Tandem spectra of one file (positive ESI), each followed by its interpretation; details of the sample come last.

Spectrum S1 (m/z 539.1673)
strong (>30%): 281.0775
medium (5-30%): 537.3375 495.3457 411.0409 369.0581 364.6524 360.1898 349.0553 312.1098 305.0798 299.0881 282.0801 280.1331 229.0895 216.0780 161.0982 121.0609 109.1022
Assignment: Composition C30H28NaO8+; not identified further. (p = 0.95). It comes off at 8.6 min.
Peaks:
  m/z 281.0775 C15H14NaO4+
  m/z 299.0881 C15H16NaO5+
  m/z 305.0798 C19H13O4+

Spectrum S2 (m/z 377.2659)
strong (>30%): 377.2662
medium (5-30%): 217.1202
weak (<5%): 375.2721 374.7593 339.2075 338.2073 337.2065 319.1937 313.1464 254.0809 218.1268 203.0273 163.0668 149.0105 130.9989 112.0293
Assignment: [M+Na]+ of MG 18:2, C21H38O4. Another ion of the same compound would help confirm this. (p = 0.91). It comes off at 8.6 min.
Peaks:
  m/z 217.1202 C12H18NaO2+
  m/z 377.2662 C21H38NaO4+ precursor

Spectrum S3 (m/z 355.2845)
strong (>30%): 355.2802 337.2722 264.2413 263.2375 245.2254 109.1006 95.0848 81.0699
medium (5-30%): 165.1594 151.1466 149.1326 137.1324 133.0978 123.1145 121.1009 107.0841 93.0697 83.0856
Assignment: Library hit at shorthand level: MG 18:2 | C21H38O4 | [M+H]+. Belongs to monoacylglycerol. It comes off at 8.6 min.
Peaks:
  m/z 81.0699 C6H9+
  m/z 83.0856 C6H11+
  m/z 93.0697 C7H9+
  m/z 95.0848 C7H11+
  m/z 109.1006 C8H13+
  m/z 121.1009 C9H13+
  m/z 137.1324 C10H17+
  m/z 149.1326 C11H17+
  m/z 151.1466 C11H19+
  m/z 245.2254 C18H29+
  m/z 263.2375 C18H31O+ (loss of C3H8O3)
  m/z 337.2722 C21H37O3+ (loss of H2O)
  m/z 355.2802 C21H39O4+ precursor

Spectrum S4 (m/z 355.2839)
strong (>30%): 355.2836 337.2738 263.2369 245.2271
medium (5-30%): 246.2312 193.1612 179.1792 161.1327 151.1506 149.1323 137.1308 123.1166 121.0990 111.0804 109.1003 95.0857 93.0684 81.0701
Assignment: C21H39O4+; most likely C21H38O4 as [M+H]+. No structure assigned. Likely class: Fatty Acyls. (p = 0.94). It comes off at 8.7 min.
Peaks:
  m/z 81.0701 C6H9+
  m/z 95.0857 C7H11+
  m/z 109.1003 C8H13+
  m/z 111.0804 C7H11O+
  m/z 123.1166 C9H15+
  m/z 149.1323 C11H17+
  m/z 161.1327 C12H17+
  m/z 179.1792 C13H23+
  m/z 263.2369 C18H31O+ (loss of C3H8O3)
  m/z 337.2738 C21H37O3+ (loss of H2O)
  m/z 355.2836 C21H39O4+ precursor

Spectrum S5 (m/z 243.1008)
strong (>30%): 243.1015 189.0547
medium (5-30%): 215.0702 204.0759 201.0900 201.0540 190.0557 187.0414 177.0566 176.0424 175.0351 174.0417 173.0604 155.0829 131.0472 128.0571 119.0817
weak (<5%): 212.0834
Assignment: Composition C15H15O3+; not identified further. Likely class: Coumarins and derivatives. (p = 0.99). It comes off at 8.7 min.
Candidates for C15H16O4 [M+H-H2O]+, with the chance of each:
  30% Auraptenol, C=C(C)C(O)Cc1c(OC)ccc2ccc(=O)oc12
  12% Micromarin F, COc1ccc2ccc(=O)oc2c1CC=C(C)CO
  58% something else
Peaks:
  m/z 189.0547 C11H9O3+ (loss of C4H6)
  m/z 201.0540 C12H9O3+ (loss of C3H6)
  m/z 201.0900 C13H13O2+ (loss of C2H2O)
  m/z 215.0702 C13H11O3+ (loss of C2H4)
  m/z 243.1015 C15H15O3+ precursor

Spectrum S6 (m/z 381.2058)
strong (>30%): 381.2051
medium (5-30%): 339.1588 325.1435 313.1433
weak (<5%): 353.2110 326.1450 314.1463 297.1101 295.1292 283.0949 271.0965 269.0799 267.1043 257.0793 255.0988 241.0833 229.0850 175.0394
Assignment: Level 3: C24H28O4 | [M+H]+ | Clausarin or isomer | C=CC(C)(C)c1cc2c(O)c3c(c(C(C)(C)C=C)c2oc1=O)OC(C)(C)C=C3. Belongs to Coumarins and derivatives. It comes off at 8.7 min.
Peaks:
  m/z 229.0850 C14H13O3+
  m/z 257.0793 C15H13O4+
  m/z 269.0799 C16H13O4+
  m/z 271.0965 C16H15O4+
  m/z 283.0949 C17H15O4+ (loss of C7H14)
  m/z 297.1101 C18H17O4+ (loss of C6H12)
  m/z 313.1433 C19H21O4+ (loss of C5H8)
  m/z 325.1435 C20H21O4+ (loss of C4H8)
  m/z 339.1588 C21H23O4+ (loss of C3H6)
  m/z 353.2110 C23H29O3+ (loss of CO)
  m/z 381.2051 C24H29O4+ precursor

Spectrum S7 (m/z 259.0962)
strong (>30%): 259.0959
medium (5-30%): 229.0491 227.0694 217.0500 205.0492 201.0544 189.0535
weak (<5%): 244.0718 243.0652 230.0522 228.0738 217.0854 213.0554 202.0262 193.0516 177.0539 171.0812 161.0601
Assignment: Composition C15H15O4+; not identified further. Likely class: Coumarins and derivatives. (p = 1.00). It comes off at 8.8 min.
Peaks:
  m/z 161.0601 C10H9O2+ (loss of C5H6O2)
  m/z 177.0539 C10H9O3+ (loss of C5H6O)
  m/z 189.0535 C11H9O3+ (loss of C4H6O)
  m/z 201.0544 C12H9O3+ (loss of C3H6O)
  m/z 205.0492 C11H9O4+ (loss of C4H6)
  m/z 217.0500 C12H9O4+ (loss of C3H6)
  m/z 217.0854 C13H13O3+ (loss of C2H2O)
  m/z 227.0694 C14H11O3+ (loss of CH4O)
  m/z 229.0491 C13H9O4+ (loss of C2H6)
  m/z 243.0652 C14H11O4+ (loss of CH4)
  m/z 244.0718 C14H12O4+•
  m/z 259.0959 C15H15O4+ precursor

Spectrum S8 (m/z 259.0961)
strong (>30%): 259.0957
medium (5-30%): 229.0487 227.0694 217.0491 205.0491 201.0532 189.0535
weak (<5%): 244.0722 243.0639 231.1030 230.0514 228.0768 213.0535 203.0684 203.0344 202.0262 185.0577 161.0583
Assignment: Composition C15H15O4+; not identified further. Likely class: Coumarins and derivatives. Possibly formed in the source. (p = 1.00). It comes off at 8.9 min.
Peaks:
  m/z 161.0583 C10H9O2+ (loss of C5H6O2)
  m/z 189.0535 C11H9O3+ (loss of C4H6O)
  m/z 201.0532 C12H9O3+ (loss of C3H6O)
  m/z 203.0344 C11H7O4+ (loss of C4H8)
  m/z 203.0684 C12H11O3+ (loss of C3H4O)
  m/z 205.0491 C11H9O4+ (loss of C4H6)
  m/z 213.0535 C13H9O3+ (loss of C2H6O)
  m/z 217.0491 C12H9O4+ (loss of C3H6)
  m/z 227.0694 C14H11O3+ (loss of CH4O)
  m/z 229.0487 C13H9O4+ (loss of C2H6)
  m/z 243.0639 C14H11O4+ (loss of CH4)
  m/z 244.0722 C14H12O4+•
  m/z 259.0957 C15H15O4+ precursor

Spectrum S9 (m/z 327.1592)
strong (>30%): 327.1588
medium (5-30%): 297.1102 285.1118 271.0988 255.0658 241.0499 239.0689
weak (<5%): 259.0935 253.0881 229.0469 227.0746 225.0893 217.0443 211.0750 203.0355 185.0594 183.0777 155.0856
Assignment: C20H23O4+; most likely C20H22O4 as [M+H]+. No structure assigned. (p = 0.97). It comes off at 9.0 min.
Candidates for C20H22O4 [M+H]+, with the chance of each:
  29% Dentatin, C=CC(C)(C)c1c2c(c(OC)c3ccc(=O)oc13)C=CC(C)(C)O2
  17% C=CC(C)(C)c1c(OC)c2c(c3ccc(=O)oc13)OC(C)(C)C=C2
  54% something else
Peaks:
  m/z 155.0856 C12H11+
  m/z 185.0594 C12H9O2+
  m/z 211.0750 C14H11O2+
  m/z 225.0893 C15H13O2+
  m/z 239.0689 C15H11O3+ (loss of C5H12O)
  m/z 241.0499 C14H9O4+ (loss of C6H14)
  m/z 255.0658 C15H11O4+ (loss of C5H12)
  m/z 285.1118 C17H17O4+ (loss of C3H6)
  m/z 297.1102 C18H17O4+ (loss of C2H6)
  m/z 327.1588 C20H23O4+ precursor

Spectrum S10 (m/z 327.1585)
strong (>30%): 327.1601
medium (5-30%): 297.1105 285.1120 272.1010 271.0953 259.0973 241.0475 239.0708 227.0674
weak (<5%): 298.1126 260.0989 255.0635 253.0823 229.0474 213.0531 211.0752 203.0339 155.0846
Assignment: C20H23O4+; most likely C20H22O4 as [M+H]+. No structure assigned. (p = 0.98). It comes off at 9.1 min.
Candidates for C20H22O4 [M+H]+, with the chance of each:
  29% Dentatin, C=CC(C)(C)c1c2c(c(OC)c3ccc(=O)oc13)C=CC(C)(C)O2
  17% C=CC(C)(C)c1c(OC)c2c(c3ccc(=O)oc13)OC(C)(C)C=C2
  54% something else
Peaks:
  m/z 155.0846 C12H11+
  m/z 203.0339 C11H7O4+
  m/z 211.0752 C14H11O2+
  m/z 213.0531 C13H9O3+
  m/z 229.0474 C13H9O4+ (loss of C7H14)
  m/z 239.0708 C15H11O3+ (loss of C5H12O)
  m/z 241.0475 C14H9O4+ (loss of C6H14)
  m/z 255.0635 C15H11O4+ (loss of C5H12)
  m/z 271.0953 C16H15O4+ (loss of C4H8)
  m/z 285.1120 C17H17O4+ (loss of C3H6)
  m/z 297.1105 C18H17O4+ (loss of C2H6)
  m/z 327.1601 C20H23O4+ precursor

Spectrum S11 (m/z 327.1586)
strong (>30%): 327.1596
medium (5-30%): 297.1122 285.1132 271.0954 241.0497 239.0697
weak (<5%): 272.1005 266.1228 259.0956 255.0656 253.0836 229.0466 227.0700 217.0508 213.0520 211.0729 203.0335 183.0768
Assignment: C20H23O4+; most likely C20H22O4 as [M+H]+. No structure assigned. (p = 0.97). It comes off at 9.1 min.
Candidates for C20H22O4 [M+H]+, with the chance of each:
  29% Dentatin, C=CC(C)(C)c1c2c(c(OC)c3ccc(=O)oc13)C=CC(C)(C)O2
  17% C=CC(C)(C)c1c(OC)c2c(c3ccc(=O)oc13)OC(C)(C)C=C2
  54% something else
Peaks:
  m/z 203.0335 C11H7O4+
  m/z 227.0700 C14H11O3+
  m/z 239.0697 C15H11O3+ (loss of C5H12O)
  m/z 241.0497 C14H9O4+ (loss of C6H14)
  m/z 253.0836 C16H13O3+ (loss of C4H10O)
  m/z 255.0656 C15H11O4+ (loss of C5H12)
  m/z 259.0956 C15H15O4+ (loss of C5H8)
  m/z 271.0954 C16H15O4+ (loss of C4H8)
  m/z 297.1122 C18H17O4+ (loss of C2H6)
  m/z 327.1596 C20H23O4+ precursor

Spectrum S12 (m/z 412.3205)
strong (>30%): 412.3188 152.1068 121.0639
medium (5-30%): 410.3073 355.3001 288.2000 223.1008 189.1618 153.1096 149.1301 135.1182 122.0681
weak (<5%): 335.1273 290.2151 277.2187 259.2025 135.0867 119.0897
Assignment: Composition C27H42NO2+; not identified further. (p = 0.98). It comes off at 9.1 min.
Peaks:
  m/z 121.0639 C8H9O+
  m/z 152.1068 C9H14NO+
  m/z 355.3001 C25H39O+ (loss of C2H3NO)
  m/z 412.3188 C27H42NO2+ precursor

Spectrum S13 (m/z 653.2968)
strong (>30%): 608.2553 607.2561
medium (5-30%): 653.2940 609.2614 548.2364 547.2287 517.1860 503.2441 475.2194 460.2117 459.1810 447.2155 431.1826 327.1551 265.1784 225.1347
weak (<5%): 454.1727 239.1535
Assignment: C37H41N4O7+; most likely C37H40N4O7 as [M+H]+. No structure assigned. Likely class: Tetrapyrroles and derivatives. (p = 0.93). It comes off at 9.1 min.
Peaks:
  m/z 225.1347 C10H17N4O2+
  m/z 239.1535 C16H19N2+
  m/z 265.1784 C16H25O3+
  m/z 327.1551 C15H23N2O6+
  m/z 454.1727 C27H24N3O4+
  m/z 460.2117 C28H30NO5+
  m/z 548.2364 C30H34N3O7+
  m/z 607.2561 C35H35N4O6+ (loss of C2H6O)
  m/z 653.2940 C37H41N4O7+ precursor

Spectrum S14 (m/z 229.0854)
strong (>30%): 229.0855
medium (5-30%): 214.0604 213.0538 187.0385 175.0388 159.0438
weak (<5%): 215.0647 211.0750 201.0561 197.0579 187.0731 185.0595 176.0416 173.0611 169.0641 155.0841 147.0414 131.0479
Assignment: Composition C14H13O3+; not identified further. (p = 1.00). It comes off at 9.2 min.
Peaks:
  m/z 131.0479 C9H7O+ (loss of C5H6O2)
  m/z 155.0841 C12H11+ (loss of C2H2O3)
  m/z 159.0438 C10H7O2+ (loss of C4H6O)
  m/z 169.0641 C12H9O+ (loss of C2H4O2)
  m/z 175.0388 C10H7O3+ (loss of C4H6)
  m/z 185.0595 C12H9O2+ (loss of C2H4O)
  m/z 187.0385 C11H7O3+ (loss of C3H6)
  m/z 197.0579 C13H9O2+ (loss of CH4O)
  m/z 211.0750 C14H11O2+ (loss of H2O)
  m/z 213.0538 C13H9O3+ (loss of CH4)
  m/z 214.0604 C13H10O3+•
  m/z 229.0855 C14H13O3+ precursor

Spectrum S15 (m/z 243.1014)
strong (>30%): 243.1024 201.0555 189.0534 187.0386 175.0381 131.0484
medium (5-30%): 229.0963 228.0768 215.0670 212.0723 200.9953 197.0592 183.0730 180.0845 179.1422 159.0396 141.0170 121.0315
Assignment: Composition C15H15O3+; not identified further. Likely class: Coumarins and derivatives. (p = 1.00). It comes off at 9.3 min.
Candidates, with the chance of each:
  19% Auraptenol, C=C(C)C(O)Cc1c(OC)ccc2ccc(=O)oc12 as [M+H-H2O]+
  5% Micromarin F, COc1ccc2ccc(=O)oc2c1CC=C(C)CO as [M+H-H2O]+
  5% Meranzin, COc1ccc2ccc(=O)oc2c1CC(O)C(C)(C)O as [M+H-2H2O]+
  3% 8-(2,3-dihydroxypentyl)-7-methoxychromen-2-one, CCC(O)C(O)Cc1c(OC)ccc2ccc(=O)oc12 as [M+H-2H2O]+
  68% something else
Peaks:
  m/z 131.0484 C9H7O+
  m/z 175.0381 C10H7O3+ (loss of C5H8)
  m/z 187.0386 C11H7O3+ (loss of C4H8)
  m/z 189.0534 C11H9O3+ (loss of C4H6)
  m/z 197.0592 C13H9O2+ (loss of C2H6O)
  m/z 228.0768 C14H12O3+•
  m/z 243.1024 C15H15O3+ precursor

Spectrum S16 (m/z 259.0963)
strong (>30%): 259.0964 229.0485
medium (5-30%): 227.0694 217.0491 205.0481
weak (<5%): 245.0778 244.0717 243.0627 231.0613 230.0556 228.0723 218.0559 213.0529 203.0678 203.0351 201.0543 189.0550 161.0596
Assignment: Composition C15H15O4+; not identified further. Likely class: Coumarins and derivatives. (p = 1.00). It comes off at 9.4 min.
Peaks:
  m/z 161.0596 C10H9O2+ (loss of C5H6O2)
  m/z 189.0550 C11H9O3+ (loss of C4H6O)
  m/z 201.0543 C12H9O3+ (loss of C3H6O)
  m/z 205.0481 C11H9O4+ (loss of C4H6)
  m/z 213.0529 C13H9O3+ (loss of C2H6O)
  m/z 217.0491 C12H9O4+ (loss of C3H6)
  m/z 227.0694 C14H11O3+ (loss of CH4O)
  m/z 229.0485 C13H9O4+ (loss of C2H6)
  m/z 230.0556 C13H10O4+•
  m/z 244.0717 C14H12O4+•
  m/z 259.0964 C15H15O4+ precursor

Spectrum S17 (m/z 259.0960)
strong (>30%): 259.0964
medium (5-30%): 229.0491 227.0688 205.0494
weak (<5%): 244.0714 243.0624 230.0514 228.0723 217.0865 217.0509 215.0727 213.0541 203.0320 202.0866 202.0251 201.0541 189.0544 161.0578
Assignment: Composition C15H15O4+; not identified further. Likely class: Coumarins and derivatives. (p = 1.00). It comes off at 9.4 min.
Peaks:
  m/z 189.0544 C11H9O3+ (loss of C4H6O)
  m/z 201.0541 C12H9O3+ (loss of C3H6O)
  m/z 203.0320 C11H7O4+ (loss of C4H8)
  m/z 205.0494 C11H9O4+ (loss of C4H6)
  m/z 213.0541 C13H9O3+ (loss of C2H6O)
  m/z 217.0865 C13H13O3+ (loss of C2H2O)
  m/z 227.0688 C14H11O3+ (loss of CH4O)
  m/z 229.0491 C13H9O4+ (loss of C2H6)
  m/z 244.0714 C14H12O4+•
  m/z 259.0964 C15H15O4+ precursor

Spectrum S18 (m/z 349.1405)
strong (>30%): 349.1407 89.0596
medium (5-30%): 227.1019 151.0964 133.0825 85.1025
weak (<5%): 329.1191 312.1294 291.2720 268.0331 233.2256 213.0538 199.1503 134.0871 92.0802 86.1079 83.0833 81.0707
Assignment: C20H22NaO4+; most likely C20H22O4 as [M+Na]+. No structure assigned. Another ion of the same compound would help confirm this. (p = 0.93). It comes off at 9.5 min.
Peaks:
  m/z 151.0964 C6H15O4+
  m/z 213.0538 C13H9O3+
  m/z 349.1407 C20H22NaO4+ precursor

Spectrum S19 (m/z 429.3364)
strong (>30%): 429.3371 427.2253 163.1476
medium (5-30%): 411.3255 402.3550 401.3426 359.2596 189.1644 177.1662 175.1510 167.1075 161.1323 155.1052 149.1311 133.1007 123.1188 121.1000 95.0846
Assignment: Composition C28H45O3+; not identified further. (p = 0.95). It comes off at 9.5 min.
Peaks:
  m/z 95.0846 C7H11+
  m/z 121.1000 C9H13+
  m/z 133.1007 C10H13+
  m/z 149.1311 C11H17+
  m/z 155.1052 C9H15O2+
  m/z 161.1323 C12H17+
  m/z 163.1476 C12H19+
  m/z 411.3255 C28H43O2+ (loss of H2O)
  m/z 429.3371 C28H45O3+ precursor

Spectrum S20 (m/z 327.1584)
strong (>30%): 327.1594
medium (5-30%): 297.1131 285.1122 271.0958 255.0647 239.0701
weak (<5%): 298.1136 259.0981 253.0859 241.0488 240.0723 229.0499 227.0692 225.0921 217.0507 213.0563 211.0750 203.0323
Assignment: C20H23O4+; most likely C20H22O4 as [M+H]+. No structure assigned. (p = 0.98). It comes off at 9.6 min.
Candidates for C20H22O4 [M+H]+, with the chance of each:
  29% Dentatin, C=CC(C)(C)c1c2c(c(OC)c3ccc(=O)oc13)C=CC(C)(C)O2
  17% C=CC(C)(C)c1c(OC)c2c(c3ccc(=O)oc13)OC(C)(C)C=C2
  54% something else
Peaks:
  m/z 203.0323 C11H7O4+
  m/z 211.0750 C14H11O2+
  m/z 227.0692 C14H11O3+
  m/z 229.0499 C13H9O4+ (loss of C7H14)
  m/z 239.0701 C15H11O3+ (loss of C5H12O)
  m/z 241.0488 C14H9O4+ (loss of C6H14)
  m/z 253.0859 C16H13O3+ (loss of C4H10O)
  m/z 255.0647 C15H11O4+ (loss of C5H12)
  m/z 271.0958 C16H15O4+ (loss of C4H8)
  m/z 285.1122 C17H17O4+ (loss of C3H6)
  m/z 327.1594 C20H23O4+ precursor

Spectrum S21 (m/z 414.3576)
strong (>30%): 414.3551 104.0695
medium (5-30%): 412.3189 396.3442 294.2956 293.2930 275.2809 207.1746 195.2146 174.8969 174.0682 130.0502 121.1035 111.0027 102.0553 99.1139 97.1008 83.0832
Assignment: Composition C24H48NO4+; not identified further. (p = 0.99). It comes off at 9.6 min.
Peaks:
  m/z 97.1008 C7H13+
  m/z 102.0553 C4H8NO2+
  m/z 104.0695 C4H10NO2+
  m/z 130.0502 C5H8NO3+
  m/z 207.1746 C14H23O+
  m/z 396.3442 C24H46NO3+ (loss of H2O)
  m/z 414.3551 C24H48NO4+ precursor

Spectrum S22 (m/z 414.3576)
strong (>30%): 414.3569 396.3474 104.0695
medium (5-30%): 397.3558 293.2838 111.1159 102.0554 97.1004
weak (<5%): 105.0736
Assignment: Composition C24H48NO4+; not identified further. Likely class: Carboxylic acids and derivatives. (p = 1.00). It comes off at 9.7 min.
Peaks:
  m/z 97.1004 C7H13+
  m/z 102.0554 C4H8NO2+
  m/z 104.0695 C4H10NO2+
  m/z 111.1159 C8H15+
  m/z 293.2838 C20H37O+
  m/z 396.3474 C24H46NO3+ (loss of H2O)
  m/z 414.3569 C24H48NO4+ precursor

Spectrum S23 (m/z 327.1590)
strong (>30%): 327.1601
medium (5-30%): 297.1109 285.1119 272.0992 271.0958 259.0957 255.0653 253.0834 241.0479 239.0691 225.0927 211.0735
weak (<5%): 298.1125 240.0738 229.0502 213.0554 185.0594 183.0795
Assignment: C20H23O4+; most likely C20H22O4 as [M+H]+. No structure assigned. (p = 0.98). It comes off at 9.7 min.
Candidates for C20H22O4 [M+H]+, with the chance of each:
  29% Dentatin, C=CC(C)(C)c1c2c(c(OC)c3ccc(=O)oc13)C=CC(C)(C)O2
  17% C=CC(C)(C)c1c(OC)c2c(c3ccc(=O)oc13)OC(C)(C)C=C2
  54% something else
Peaks:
  m/z 183.0795 C13H11O+
  m/z 185.0594 C12H9O2+
  m/z 211.0735 C14H11O2+
  m/z 239.0691 C15H11O3+ (loss of C5H12O)
  m/z 241.0479 C14H9O4+ (loss of C6H14)
  m/z 255.0653 C15H11O4+ (loss of C5H12)
  m/z 259.0957 C15H15O4+ (loss of C5H8)
  m/z 271.0958 C16H15O4+ (loss of C4H8)
  m/z 285.1119 C17H17O4+ (loss of C3H6)
  m/z 297.1109 C18H17O4+ (loss of C2H6)
  m/z 327.1601 C20H23O4+ precursor

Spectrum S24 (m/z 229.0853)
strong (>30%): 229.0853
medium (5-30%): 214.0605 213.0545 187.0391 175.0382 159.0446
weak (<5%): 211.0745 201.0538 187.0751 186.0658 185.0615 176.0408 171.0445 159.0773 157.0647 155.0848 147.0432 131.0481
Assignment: Composition C14H13O3+; not identified further. (p = 1.00). It comes off at 9.8 min.
Peaks:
  m/z 131.0481 C9H7O+ (loss of C5H6O2)
  m/z 147.0432 C9H7O2+ (loss of C5H6O)
  m/z 155.0848 C12H11+ (loss of C2H2O3)
  m/z 157.0647 C11H9O+ (loss of C3H4O2)
  m/z 171.0445 C11H7O2+ (loss of C3H6O)
  m/z 175.0382 C10H7O3+ (loss of C4H6)
  m/z 186.0658 C12H10O2+•
  m/z 187.0391 C11H7O3+ (loss of C3H6)
  m/z 187.0751 C12H11O2+ (loss of C2H2O)
  m/z 201.0538 C12H9O3+ (loss of C2H4)
  m/z 211.0745 C14H11O2+ (loss of H2O)
  m/z 213.0545 C13H9O3+ (loss of CH4)
  m/z 214.0605 C13H10O3+•
  m/z 229.0853 C14H13O3+ precursor

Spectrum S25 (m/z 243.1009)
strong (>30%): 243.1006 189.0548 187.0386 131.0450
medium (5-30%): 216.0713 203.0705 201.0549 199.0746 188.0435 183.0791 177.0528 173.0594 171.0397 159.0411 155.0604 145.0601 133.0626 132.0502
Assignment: Composition C15H15O3+; not identified further. Likely class: Coumarins and derivatives. (p = 1.00). It comes off at 9.8 min.
Peaks:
  m/z 173.0594 C11H9O2+ (loss of C4H6O)
  m/z 183.0791 C13H11O+ (loss of C2H4O2)
  m/z 187.0386 C11H7O3+ (loss of C4H8)
  m/z 189.0548 C11H9O3+ (loss of C4H6)
  m/z 199.0746 C13H11O2+ (loss of C2H4O)
  m/z 201.0549 C12H9O3+ (loss of C3H6)
  m/z 203.0705 C12H11O3+ (loss of C3H4)
  m/z 243.1006 C15H15O3+ precursor

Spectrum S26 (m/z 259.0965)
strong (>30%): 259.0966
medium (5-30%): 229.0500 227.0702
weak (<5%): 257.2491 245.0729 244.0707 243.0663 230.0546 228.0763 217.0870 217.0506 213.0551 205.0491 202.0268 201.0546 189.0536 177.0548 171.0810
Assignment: C15H15O4+; most likely C15H14O4 as [M+H]+. No structure assigned. Likely class: Coumarins and derivatives. (p = 0.90). It comes off at 9.9 min.
Candidates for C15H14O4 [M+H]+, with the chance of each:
  24% Xanthoxyletin, COc1c2c(cc3oc(=O)ccc13)OC(C)(C)C=C2
  7% 5-Methoxyseselin, COc1cc2c(c3oc(=O)ccc13)C=CC(C)(C)O2
  69% something else
Peaks:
  m/z 177.0548 C10H9O3+ (loss of C5H6O)
  m/z 189.0536 C11H9O3+ (loss of C4H6O)
  m/z 201.0546 C12H9O3+ (loss of C3H6O)
  m/z 205.0491 C11H9O4+ (loss of C4H6)
  m/z 213.0551 C13H9O3+ (loss of C2H6O)
  m/z 227.0702 C14H11O3+ (loss of CH4O)
  m/z 229.0500 C13H9O4+ (loss of C2H6)
  m/z 244.0707 C14H12O4+•
  m/z 259.0966 C15H15O4+ precursor

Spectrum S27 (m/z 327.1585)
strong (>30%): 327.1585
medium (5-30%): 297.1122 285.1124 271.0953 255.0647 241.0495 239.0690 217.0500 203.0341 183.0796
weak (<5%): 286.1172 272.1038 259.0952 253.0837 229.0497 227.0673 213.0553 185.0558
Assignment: Composition C20H23O4+; not identified further. (p = 1.00). It comes off at 10.0 min.
Peaks:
  m/z 183.0796 C13H11O+
  m/z 203.0341 C11H7O4+
  m/z 217.0500 C12H9O4+
  m/z 229.0497 C13H9O4+ (loss of C7H14)
  m/z 239.0690 C15H11O3+ (loss of C5H12O)
  m/z 241.0495 C14H9O4+ (loss of C6H14)
  m/z 253.0837 C16H13O3+ (loss of C4H10O)
  m/z 255.0647 C15H11O4+ (loss of C5H12)
  m/z 259.0952 C15H15O4+ (loss of C5H8)
  m/z 271.0953 C16H15O4+ (loss of C4H8)
  m/z 272.1038 C16H16O4+•
  m/z 285.1124 C17H17O4+ (loss of C3H6)
  m/z 297.1122 C18H17O4+ (loss of C2H6)
  m/z 327.1585 C20H23O4+ precursor

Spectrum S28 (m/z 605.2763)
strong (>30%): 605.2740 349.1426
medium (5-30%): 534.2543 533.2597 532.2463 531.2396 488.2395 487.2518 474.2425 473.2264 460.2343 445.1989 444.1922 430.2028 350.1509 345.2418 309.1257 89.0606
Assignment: No annotation. It comes off at 10.0 min.

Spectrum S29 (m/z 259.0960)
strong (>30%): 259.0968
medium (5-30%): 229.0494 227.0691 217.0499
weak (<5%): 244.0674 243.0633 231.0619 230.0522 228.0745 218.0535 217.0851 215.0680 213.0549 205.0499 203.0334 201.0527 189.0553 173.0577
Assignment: Composition C15H15O4+; not identified further. Likely class: Coumarins and derivatives. (p = 1.00). It comes off at 10.0 min.
Peaks:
  m/z 201.0527 C12H9O3+ (loss of C3H6O)
  m/z 203.0334 C11H7O4+ (loss of C4H8)
  m/z 205.0499 C11H9O4+ (loss of C4H6)
  m/z 213.0549 C13H9O3+ (loss of C2H6O)
  m/z 217.0499 C12H9O4+ (loss of C3H6)
  m/z 217.0851 C13H13O3+ (loss of C2H2O)
  m/z 227.0691 C14H11O3+ (loss of CH4O)
  m/z 229.0494 C13H9O4+ (loss of C2H6)
  m/z 243.0633 C14H11O4+ (loss of CH4)
  m/z 259.0968 C15H15O4+ precursor

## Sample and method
Source: Citrus sinensis
MS platform: maXis 4G
Study design: Leaf tissue of sweet orange trees from orchards was profiled by untargeted metabolomics. Trees include huanglongbing (greening) affected trees and survivor trees with modest decline.
Preparation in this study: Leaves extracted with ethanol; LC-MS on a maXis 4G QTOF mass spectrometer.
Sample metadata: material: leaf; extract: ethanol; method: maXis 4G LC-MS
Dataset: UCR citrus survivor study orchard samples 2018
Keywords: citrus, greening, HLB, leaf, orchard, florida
